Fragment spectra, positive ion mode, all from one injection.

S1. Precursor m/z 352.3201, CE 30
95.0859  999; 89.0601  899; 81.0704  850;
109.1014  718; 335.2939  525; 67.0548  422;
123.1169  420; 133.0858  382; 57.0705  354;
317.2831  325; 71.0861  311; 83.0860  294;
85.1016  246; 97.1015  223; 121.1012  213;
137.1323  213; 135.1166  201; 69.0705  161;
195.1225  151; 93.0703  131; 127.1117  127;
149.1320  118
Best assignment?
Fragment formulas: 335.2939 C22H39O2+, 123.1169 C9H15+, 109.1014 C8H13+, 95.0859 C7H11+, 81.0704 C6H9+, 67.0548 C5H7+. Composition C22H42NO2+; not identified further. Estimated probability 1.00. Retention time: 0.5 min.

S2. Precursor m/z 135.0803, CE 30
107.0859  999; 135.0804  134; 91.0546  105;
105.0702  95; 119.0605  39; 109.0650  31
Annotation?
Composition C9H11O+; not identified further. Estimated probability 1.00. Retention time: 0.5 min.

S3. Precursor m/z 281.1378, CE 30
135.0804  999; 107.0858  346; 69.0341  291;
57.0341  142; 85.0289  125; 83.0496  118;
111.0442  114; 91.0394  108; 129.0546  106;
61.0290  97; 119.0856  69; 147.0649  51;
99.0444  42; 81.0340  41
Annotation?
Composition C15H21O5+; not identified further. Estimated probability 1.00. Retention time: 0.5 min.
Structure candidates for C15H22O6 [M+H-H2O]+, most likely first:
  27% Cc1ccc(C2OC(CO)C(O)C(C(O)CO)O2)cc1C
  9% Cc1ccc(C2OCC(O)C(C(O)C(O)CO)O2)cc1C
  7% Cc1ccc(C2OCC(O)C(C(O)C(O)CO)O2)c(C)c1
  57% something else

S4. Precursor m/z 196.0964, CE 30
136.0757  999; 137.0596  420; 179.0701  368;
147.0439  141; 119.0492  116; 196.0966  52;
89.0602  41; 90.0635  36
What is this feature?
Neutral losses: H3N (ammonia) to 179.0701. Characteristic ions: 136.0757 tyrosine immonium. C10H13NO3, seen as [M+H]+. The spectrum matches Tyrosine methyl ester, COC(=O)C(N)Cc1ccc(O)cc1 (MSI level 2). Retention time: 0.8 min.

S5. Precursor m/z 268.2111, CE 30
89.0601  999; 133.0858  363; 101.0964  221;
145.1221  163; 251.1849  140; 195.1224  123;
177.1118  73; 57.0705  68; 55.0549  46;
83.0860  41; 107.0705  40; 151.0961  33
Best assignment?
Main product ions: 133.0858 C6H13O3+, 101.0964 C6H13O+, 89.0601 C4H9O2+. C12H26O5, seen as [M+NH4]+; assigned to Tetraethyleneglycol monobutyl ether, CCCCOCCOCCOCCOCCO. Estimated probability 0.91. Retention time: 0.6 min.
Structure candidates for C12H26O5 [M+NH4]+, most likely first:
  91% Tetraethyleneglycol monobutyl ether, CCCCOCCOCCOCCOCCO
  9% something else

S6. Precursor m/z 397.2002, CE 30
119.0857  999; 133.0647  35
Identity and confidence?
Composition C24H29O5+; not identified further. Estimated probability 0.96. Retention time: 0.5 min.

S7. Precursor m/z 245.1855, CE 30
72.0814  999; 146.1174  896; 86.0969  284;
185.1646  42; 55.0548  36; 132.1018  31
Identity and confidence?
Ion C12H25N2O3+, likely [M+H]+ of C12H24N2O3; structure open. Estimated probability 1.00. Retention time: 0.8 min.

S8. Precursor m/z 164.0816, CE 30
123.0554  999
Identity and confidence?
Composition C8H10N3O+; not identified further. Estimated probability 0.98. Retention time: 0.7 min.

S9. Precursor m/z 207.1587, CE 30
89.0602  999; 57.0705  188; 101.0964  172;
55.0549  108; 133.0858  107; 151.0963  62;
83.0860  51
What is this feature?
Assigned ions: 89.0602 C4H9O2+, 57.0705 C4H9+. Composition C10H23O4+; not identified further. Estimated probability 1.00. Retention time: 0.5 min.

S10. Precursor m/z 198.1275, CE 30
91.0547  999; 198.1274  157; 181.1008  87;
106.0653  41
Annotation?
Main product ions: 181.1008 C14H13+, 91.0547 C7H7+. Composition C14H16N+; not identified further. Estimated probability 1.00. Retention time: 1.0 min.

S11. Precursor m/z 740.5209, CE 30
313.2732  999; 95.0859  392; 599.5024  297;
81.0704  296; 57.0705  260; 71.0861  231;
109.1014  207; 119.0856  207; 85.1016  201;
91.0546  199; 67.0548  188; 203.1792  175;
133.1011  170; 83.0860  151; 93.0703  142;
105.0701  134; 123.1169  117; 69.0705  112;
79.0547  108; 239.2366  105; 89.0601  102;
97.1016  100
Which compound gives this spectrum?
Fragment formulas: 313.2732 C19H37O3+, 95.0859 C7H11+. Composition C41H75NO8P+; not identified further. Estimated probability 1.00. Retention time: 0.6 min.

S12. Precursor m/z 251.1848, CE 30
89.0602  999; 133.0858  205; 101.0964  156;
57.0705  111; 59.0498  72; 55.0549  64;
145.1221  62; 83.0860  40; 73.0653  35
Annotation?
Peaks explained: 133.0858 C6H13O3+, 89.0602 C4H9O2+. Neutral formula C12H26O5 ([M+H]+); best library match Tetraethyleneglycol monobutyl ether, SMILES CCCCOCCOCCOCCOCCO. Retention time: 0.5 min.

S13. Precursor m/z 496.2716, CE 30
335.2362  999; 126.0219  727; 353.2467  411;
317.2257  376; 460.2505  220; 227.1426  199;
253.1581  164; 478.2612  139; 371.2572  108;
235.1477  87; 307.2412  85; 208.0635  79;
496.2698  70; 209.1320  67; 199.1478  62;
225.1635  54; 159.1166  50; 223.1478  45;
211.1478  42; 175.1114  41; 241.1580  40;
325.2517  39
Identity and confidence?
Fragments: 353.2467 C24H33O2+, 335.2362 C24H31O+, 126.0219 C2H8NO3S+. Composition C26H42NO6S+; not identified further. Estimated probability 1.00. Retention time: 0.6 min.

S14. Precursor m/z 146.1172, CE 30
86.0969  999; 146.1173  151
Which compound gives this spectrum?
Composition C7H16NO2+; not identified further. Likely class: Carboxylic acids and derivatives. Estimated probability 1.00. Retention time: 0.7 min.

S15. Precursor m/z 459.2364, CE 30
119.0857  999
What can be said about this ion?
Composition C26H35O7+; not identified further. Estimated probability 0.96. Retention time: 0.5 min.

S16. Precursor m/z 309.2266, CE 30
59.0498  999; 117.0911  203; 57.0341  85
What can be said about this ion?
Fragments: 117.0911 C6H13O2+, 59.0498 C3H7O+, 57.0341 C3H5O+. Ion C15H33O6+, likely [M+H]+ of C15H32O6; structure open. Estimated probability 0.99. Retention time: 0.6 min.
Structure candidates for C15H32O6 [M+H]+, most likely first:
  28% PPG (5), CC(O)COC(C)COC(C)COC(C)COC(C)CO
  8% CC(O)COCC(C)OC(C)COCC(C)OC(C)CO
  4% CC(O)COC(C)COCC(C)OCC(C)OCC(C)O
  3% OCCCOCCCOCCCOCCCOCCCO
  57% something else

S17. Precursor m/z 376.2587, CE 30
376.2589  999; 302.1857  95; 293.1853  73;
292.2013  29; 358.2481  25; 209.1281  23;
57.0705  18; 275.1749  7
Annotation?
Fragments: 358.2481 C21H32N3O2+, 302.1857 C17H24N3O2+, 293.1853 C16H25N2O3+, 292.2013 C16H26N3O2+. Composition C21H34N3O3+; not identified further. Estimated probability 0.93. Retention time: 0.5 min.

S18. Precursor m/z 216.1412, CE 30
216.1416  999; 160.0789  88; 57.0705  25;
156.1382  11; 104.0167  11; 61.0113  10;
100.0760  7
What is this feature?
Main product ions: 160.0789 C7H14NOS+, 156.1382 C9H18NO+, 57.0705 C4H9+. Composition C11H22NOS+; not identified further. Estimated probability 0.99. Retention time: 0.5 min.

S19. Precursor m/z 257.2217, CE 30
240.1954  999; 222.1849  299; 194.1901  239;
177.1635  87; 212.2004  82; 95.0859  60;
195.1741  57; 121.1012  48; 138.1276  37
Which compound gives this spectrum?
Fragments: 240.1954 C14H26NO2+, 222.1849 C14H24NO+, 212.2004 C13H26NO+, 194.1901 C13H24N+, 177.1635 C13H21+, 95.0859 C7H11+. Ion C14H29N2O2+, likely [M+H]+ of C14H28N2O2; structure open. Estimated probability 0.80. Retention time: 0.6 min.
Structure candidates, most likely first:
  44% tetradecanediamide, NC(=O)CCCCCCCCCCCCC(N)=O as [M+H]+
  7% 13-cyanotridecanoic acid, N#CCCCCCCCCCCCCC(=O)O as [M+NH4]+
  49% something else

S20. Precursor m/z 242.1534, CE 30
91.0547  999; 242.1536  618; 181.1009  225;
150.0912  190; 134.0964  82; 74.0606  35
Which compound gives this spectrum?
Main product ions: 181.1009 C14H13+, 150.0912 C9H12NO+, 91.0547 C7H7+. Composition C16H20NO+; not identified further. Likely class: Benzene and substituted derivatives. Estimated probability 1.00. Retention time: 0.5 min.

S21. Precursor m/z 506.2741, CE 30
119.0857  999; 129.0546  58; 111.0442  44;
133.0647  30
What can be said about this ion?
Peaks explained: 129.0546 C6H9O3+, 119.0857 C9H11+, 111.0442 C6H7O2+. Ion C27H40NO8+, likely [M+NH4]+ of C27H36O8; structure open. Estimated probability 0.82. Retention time: 0.6 min.

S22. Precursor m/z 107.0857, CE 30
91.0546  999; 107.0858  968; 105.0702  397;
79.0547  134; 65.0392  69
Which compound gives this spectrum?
Assigned ions: 91.0546 C7H7+, 79.0547 C6H7+. Composition C8H11+; not identified further. Estimated probability 1.00. Retention time: 0.5 min.
Structure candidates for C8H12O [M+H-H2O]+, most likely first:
  7% 2,5-dimethylcyclohexa-2,4-dien-1-ol, CC1=CC=C(C)C(O)C1
  6% 1,5-dimethylcyclohexa-2,4-dien-1-ol, CC1=CC=CC(C)(O)C1
  5% 1,4-dimethylcyclohexa-2,4-dien-1-ol, CC1=CCC(C)(O)C=C1
  82% something else

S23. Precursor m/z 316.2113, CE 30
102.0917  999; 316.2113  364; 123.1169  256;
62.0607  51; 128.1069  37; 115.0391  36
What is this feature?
Ion C16H30NO5+, likely [M+H]+ of C16H29NO5; structure open. Estimated probability 0.91. Retention time: 0.8 min.
Structure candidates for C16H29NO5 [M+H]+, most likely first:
  11% COC(=O)CCC(=O)OCCN1C(C)(C)CC(O)CC1(C)C
  3% CC1(C)CC(OC(=O)CCCC(=O)O)CC(C)(C)N1CCO (in silico)
  3% COC(=O)CCC(=O)OC1CC(C)(C)N(CCO)C(C)(C)C1 (in silico)
  83% something else

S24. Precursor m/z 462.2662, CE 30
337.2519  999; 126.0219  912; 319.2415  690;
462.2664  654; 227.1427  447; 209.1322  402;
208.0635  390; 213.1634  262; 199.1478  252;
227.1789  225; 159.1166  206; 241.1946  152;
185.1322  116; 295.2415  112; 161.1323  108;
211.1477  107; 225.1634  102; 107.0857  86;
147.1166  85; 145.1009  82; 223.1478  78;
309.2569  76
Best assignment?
Fragment formulas: 337.2519 C24H33O+, 126.0219 C2H8NO3S+. Best ion formula, uncertain: C26H40NO4S+. Estimated probability 0.64. Retention time: 0.6 min.

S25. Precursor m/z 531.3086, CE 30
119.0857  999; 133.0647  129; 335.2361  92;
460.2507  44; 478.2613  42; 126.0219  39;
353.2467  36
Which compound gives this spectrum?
Peaks explained: 478.2613 C26H40NO5S+, 460.2507 C26H38NO4S+, 133.0647 C9H9O+, 119.0857 C9H11+. Ion C26H47N2O7S+, likely [M+NH4]+ of C26H43NO7S; structure open. Estimated probability 0.94. Retention time: 0.6 min.
Structure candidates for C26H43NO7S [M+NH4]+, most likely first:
  15% 7-oxo-taurodeoxycholate, CC(CCC(=O)NCCS(=O)(=O)O)C1CCC2C3C(=O)CC4CC(O)CCC4(C)C3CC(O)C12C
  12% CC(CCC(=O)NCCS(=O)(=O)O)C1CCC2C3C(=O)C(O)C4CC(O)CCC4(C)C3CCC12C (in silico)
  73% something else

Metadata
Sample origin: Mus musculus
Instrument: Thermo Q Exactive HF-X Orbitrap
Extract: acetonitrile/methanol/water 4/4/2
Genotype: wild type
Material: Liver
Treatment: fed (control)
Method: HILIC positive mode
Title: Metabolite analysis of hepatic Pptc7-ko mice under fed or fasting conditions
